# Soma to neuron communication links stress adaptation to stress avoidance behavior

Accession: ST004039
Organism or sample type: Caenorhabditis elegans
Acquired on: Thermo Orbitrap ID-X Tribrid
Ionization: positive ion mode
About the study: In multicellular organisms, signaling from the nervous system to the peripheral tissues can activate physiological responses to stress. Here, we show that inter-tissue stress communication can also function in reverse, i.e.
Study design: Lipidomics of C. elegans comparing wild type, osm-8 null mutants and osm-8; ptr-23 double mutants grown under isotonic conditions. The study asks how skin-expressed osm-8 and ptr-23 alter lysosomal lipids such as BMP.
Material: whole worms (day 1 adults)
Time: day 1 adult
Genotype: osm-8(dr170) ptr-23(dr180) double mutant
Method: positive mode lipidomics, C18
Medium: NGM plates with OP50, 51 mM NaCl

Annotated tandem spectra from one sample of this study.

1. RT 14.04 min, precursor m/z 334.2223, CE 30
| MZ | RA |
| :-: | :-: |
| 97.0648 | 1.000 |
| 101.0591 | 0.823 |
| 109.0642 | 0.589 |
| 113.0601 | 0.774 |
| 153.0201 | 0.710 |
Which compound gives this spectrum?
Ion formula C16H32NO6+; adduct and structure open. Confidence 0.97.
Assigned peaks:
113.0601 C6H9O2+
109.0642 C7H9O+
101.0591 C5H9O2+
97.0648 C6H9O+

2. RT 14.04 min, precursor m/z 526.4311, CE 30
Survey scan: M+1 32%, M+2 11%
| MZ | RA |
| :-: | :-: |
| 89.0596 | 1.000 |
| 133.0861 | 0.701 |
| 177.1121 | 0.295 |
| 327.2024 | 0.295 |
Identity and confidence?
C27H60NO8+; most likely C27H56O8 as [M+NH4]+. No structure assigned. Confidence 0.99.
Possible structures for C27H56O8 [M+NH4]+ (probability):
CCCCCCCCCCCCCOCCOCCOCCOCCOCCOCCOCCO 0.19
CCCCCCCCCCCC(C)OCCOCCOCCOCCOCCOCCOCCO (in silico) 0.10
none of these 0.71

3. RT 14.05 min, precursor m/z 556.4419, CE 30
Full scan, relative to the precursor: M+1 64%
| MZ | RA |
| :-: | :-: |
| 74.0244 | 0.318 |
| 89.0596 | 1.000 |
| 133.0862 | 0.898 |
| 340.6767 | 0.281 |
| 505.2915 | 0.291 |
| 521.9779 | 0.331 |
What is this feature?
Ion formula C28H62NO9+; adduct and structure open. Confidence 0.95.
Assigned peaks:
133.0862 C6H13O3+
89.0596 C4H9O2+

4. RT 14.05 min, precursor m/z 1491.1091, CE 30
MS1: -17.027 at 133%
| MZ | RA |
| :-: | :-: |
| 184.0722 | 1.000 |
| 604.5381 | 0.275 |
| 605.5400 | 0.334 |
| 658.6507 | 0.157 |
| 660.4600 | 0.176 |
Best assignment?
Unknown.

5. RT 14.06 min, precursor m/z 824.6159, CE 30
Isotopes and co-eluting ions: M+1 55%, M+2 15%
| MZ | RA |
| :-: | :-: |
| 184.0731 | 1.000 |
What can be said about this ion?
Ion formula C47H87NO8P+; adduct and structure open. Confidence 1.00.
Assigned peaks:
184.0731 C5H15NO4P+

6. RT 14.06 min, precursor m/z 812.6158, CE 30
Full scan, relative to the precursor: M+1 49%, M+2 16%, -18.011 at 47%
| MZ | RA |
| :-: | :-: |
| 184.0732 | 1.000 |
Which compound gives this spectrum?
[M+H]+ of PC 38:3, C46H86NO8P. Confidence 0.96.
Assigned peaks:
184.0732 C5H15NO4P+

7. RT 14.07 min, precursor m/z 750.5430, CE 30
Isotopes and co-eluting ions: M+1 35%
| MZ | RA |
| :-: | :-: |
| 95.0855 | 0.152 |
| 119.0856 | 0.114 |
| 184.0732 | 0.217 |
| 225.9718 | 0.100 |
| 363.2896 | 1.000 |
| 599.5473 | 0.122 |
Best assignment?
Ion formula C43H77NO7P+; adduct and structure open. Confidence 0.96.
Assigned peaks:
363.2896 C23H39O3+
184.0732 C5H15NO4P+
119.0856 C9H11+
95.0855 C7H11+

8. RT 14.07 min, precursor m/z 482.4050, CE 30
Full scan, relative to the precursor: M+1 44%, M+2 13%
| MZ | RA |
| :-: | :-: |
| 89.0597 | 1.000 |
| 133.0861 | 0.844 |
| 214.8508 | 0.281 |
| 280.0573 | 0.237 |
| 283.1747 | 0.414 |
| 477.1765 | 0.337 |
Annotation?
C25H56NO7+; most likely C25H52O7 as [M+NH4]+. No structure assigned. Confidence 0.96.
Assigned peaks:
283.1747 C12H27O7+
Possible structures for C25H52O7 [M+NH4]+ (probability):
CCCCCCCCCCCCCOCCOCCOCCOCCOCCOCCO 0.30
CCCCCCCCCCCC(C)OCCOCCOCCOCCOCCOCCO (in silico) 0.04
CC(C)CCCCCCCCCCOCCOCCOCCOCCOCCOCCO 0.03
none of these 0.63

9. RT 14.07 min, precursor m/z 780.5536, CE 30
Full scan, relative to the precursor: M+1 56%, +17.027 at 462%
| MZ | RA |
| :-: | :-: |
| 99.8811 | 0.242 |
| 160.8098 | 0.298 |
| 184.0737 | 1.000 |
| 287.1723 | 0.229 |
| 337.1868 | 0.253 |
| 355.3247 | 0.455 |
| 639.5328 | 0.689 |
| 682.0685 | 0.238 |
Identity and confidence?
Ion formula C44H79NO8P+; adduct and structure open. Confidence 0.99.
Assigned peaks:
639.5328 C42H71O4+
337.1868 C18H27NO5+•
184.0737 C5H15NO4P+

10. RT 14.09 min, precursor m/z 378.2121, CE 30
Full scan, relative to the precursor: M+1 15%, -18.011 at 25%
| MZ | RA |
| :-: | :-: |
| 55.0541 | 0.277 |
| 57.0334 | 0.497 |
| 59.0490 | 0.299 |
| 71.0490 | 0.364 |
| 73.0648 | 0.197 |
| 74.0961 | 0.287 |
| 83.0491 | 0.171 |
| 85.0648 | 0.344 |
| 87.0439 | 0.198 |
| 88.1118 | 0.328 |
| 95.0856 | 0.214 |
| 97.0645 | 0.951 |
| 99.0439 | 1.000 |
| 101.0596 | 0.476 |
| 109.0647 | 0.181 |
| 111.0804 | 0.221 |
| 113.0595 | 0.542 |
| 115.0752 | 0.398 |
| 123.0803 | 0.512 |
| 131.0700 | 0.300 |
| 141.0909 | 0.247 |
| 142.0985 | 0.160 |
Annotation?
Best ion formula, uncertain: C17H32NO8+. Confidence 0.89.
Assigned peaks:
141.0909 C8H13O2+
131.0700 C6H11O3+
123.0803 C8H11O+
115.0752 C6H11O2+
113.0595 C6H9O2+
111.0804 C7H11O+
109.0647 C7H9O+
101.0596 C5H9O2+
99.0439 C5H7O2+
97.0645 C6H9O+
95.0856 C7H11+
87.0439 C4H7O2+
85.0648 C5H9O+
83.0491 C5H7O+
73.0648 C4H9O+
71.0490 C4H7O+
59.0490 C3H7O+
57.0334 C3H5O+
55.0541 C4H7+

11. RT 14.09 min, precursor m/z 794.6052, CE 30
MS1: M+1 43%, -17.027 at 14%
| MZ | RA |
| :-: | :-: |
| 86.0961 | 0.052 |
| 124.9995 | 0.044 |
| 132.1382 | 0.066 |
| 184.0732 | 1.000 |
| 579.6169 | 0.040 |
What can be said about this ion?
[M+H]+ of PC O-38:5, C46H84NO7P (rule-based lipid annotation).
Assigned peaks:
184.0732 C5H15NO4P+
132.1382 C7H18NO+
124.9995 C2H6O4P+
86.0961 C5H12N+

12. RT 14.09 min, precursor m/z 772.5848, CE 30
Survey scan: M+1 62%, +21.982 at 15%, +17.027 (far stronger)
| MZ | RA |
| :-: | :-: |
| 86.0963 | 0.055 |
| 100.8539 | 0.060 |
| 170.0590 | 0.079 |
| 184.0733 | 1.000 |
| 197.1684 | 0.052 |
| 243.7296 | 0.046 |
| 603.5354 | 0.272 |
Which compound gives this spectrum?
Ion formula C43H83NO8P+; adduct and structure open. Confidence 0.99.
Assigned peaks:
184.0733 C5H15NO4P+
170.0590 C11H8NO+
86.0963 C5H12N+

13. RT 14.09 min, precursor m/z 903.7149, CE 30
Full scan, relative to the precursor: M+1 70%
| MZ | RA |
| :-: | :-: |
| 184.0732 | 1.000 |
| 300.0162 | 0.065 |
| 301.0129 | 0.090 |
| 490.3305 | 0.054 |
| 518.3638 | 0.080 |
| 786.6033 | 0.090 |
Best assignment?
No confident match or formula.

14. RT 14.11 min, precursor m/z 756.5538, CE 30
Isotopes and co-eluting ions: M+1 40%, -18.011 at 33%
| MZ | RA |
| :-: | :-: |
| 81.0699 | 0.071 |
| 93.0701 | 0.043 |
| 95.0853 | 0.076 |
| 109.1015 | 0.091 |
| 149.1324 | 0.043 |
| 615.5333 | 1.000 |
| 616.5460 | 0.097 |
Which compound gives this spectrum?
phosphatidylethanolamine; PE 37:3; C42H78NO8P; [M+H]+. Sum composition; the individual chains are not resolved.
Assigned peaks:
615.5333 C40H71O4+
149.1324 C11H17+
109.1015 C8H13+
95.0853 C7H11+
93.0701 C7H9+
81.0699 C6H9+

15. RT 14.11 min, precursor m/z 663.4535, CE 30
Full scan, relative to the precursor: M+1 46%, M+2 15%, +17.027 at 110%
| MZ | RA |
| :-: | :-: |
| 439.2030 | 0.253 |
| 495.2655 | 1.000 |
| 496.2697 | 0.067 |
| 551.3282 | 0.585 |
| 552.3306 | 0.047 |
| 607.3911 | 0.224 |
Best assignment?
C42H63O4P, seen as [M+H]+. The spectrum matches Tris(2,4-di-tert-butylphenyl)phosphate, CC(C)(C)c1ccc(OP(=O)(Oc2ccc(C(C)(C)C)cc2C(C)(C)C)Oc2ccc(C(C)(C)C)cc2C(C)(C)C)c(C(C)(C)C)c1 (MSI level 2). Regioisomers cannot be ruled out by MS2.
Assigned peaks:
607.3911 C38H56O4P+
551.3282 C34H48O4P+
495.2655 C30H40O4P+
439.2030 C26H32O4P+

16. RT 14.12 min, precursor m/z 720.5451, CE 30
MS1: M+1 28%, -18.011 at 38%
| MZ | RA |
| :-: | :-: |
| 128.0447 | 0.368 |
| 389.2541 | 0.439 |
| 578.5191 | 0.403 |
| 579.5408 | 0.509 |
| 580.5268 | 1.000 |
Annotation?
No annotation.

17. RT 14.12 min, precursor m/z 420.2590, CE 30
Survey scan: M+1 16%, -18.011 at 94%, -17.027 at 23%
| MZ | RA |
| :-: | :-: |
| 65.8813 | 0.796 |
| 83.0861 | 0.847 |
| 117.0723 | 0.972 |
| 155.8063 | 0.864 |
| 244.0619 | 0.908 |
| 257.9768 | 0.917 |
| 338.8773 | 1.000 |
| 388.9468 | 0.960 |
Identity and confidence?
No confident match or formula.

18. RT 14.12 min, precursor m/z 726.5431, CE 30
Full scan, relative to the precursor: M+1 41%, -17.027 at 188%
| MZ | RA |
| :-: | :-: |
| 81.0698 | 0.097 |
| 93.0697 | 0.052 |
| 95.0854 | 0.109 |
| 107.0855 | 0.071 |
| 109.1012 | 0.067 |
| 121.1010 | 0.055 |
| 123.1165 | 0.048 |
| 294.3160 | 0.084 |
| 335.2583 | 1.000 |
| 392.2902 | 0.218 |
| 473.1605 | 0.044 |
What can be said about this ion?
Ion formula C41H77NO7P+; adduct and structure open. Likely class: Glycerophospholipids. Confidence 0.98.
Assigned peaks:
335.2583 C21H35O3+
123.1165 C9H15+
121.1010 C9H13+
109.1012 C8H13+
107.0855 C8H11+
95.0854 C7H11+
93.0697 C7H9+
81.0698 C6H9+

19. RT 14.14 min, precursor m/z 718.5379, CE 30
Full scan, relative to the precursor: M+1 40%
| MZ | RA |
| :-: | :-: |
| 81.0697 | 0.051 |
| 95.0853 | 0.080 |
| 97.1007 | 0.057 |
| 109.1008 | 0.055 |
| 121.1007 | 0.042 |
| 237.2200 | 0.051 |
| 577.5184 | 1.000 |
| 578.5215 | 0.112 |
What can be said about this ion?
Fragments are those of a phosphatidylethanolamine. Mass fits PE 34:1, C39H76NO8P, as [M+H]+. Only the total of carbons and double bonds is known.
Assigned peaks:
577.5184 C37H69O4+
237.2200 C16H29O+
121.1007 C9H13+
109.1008 C8H13+
97.1007 C7H13+
95.0853 C7H11+
81.0697 C6H9+

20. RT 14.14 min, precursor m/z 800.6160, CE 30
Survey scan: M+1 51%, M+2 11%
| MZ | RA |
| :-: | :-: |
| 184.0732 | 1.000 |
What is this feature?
C45H87NO8P+; most likely C45H86NO8P as [M+H]+. No structure assigned. Confidence 0.98.
Assigned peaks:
184.0732 C5H15NO4P+
